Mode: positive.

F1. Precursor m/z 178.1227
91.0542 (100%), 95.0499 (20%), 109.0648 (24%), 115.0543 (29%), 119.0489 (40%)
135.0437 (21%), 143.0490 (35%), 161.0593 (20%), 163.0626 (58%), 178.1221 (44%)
Ion formula C11H16NO+; adduct and structure open. Retention time: 524 s.
Fragment ions: 91.0542 C7H7+ (C4H9NO lost) | 95.0499 C6H7O+ (C5H9N lost) | 109.0648 C7H9O+ (C4H7N lost) | 115.0543 C9H7+ (C2H9NO lost) | 119.0489 C8H7O+ (C3H9N lost) | 178.1221 precursor

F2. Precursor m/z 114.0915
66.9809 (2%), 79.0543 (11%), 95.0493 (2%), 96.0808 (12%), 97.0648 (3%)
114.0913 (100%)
Ion formula C6H12NO+; adduct and structure open. Retention time: 529 s.
Fragment ions: 79.0543 C6H7+ (H2O + NH3 lost) | 96.0808 C6H10N+ (H2O lost) | 97.0648 C6H9O+ (NH3 lost) | 114.0913 precursor

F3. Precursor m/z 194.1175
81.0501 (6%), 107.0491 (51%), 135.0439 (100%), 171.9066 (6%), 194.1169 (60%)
Ion formula C11H16NO2+; adduct and structure open. Retention time: 525 s.
Fragment ions: 107.0491 C7H7O+ (C4H9NO lost) | 135.0439 C8H7O2+ (C3H9N lost) | 194.1169 precursor

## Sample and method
Mass spectrometer: Thermo Fusion
Method: positive ion mode
Material: metabolite standards
Run type: standard
Data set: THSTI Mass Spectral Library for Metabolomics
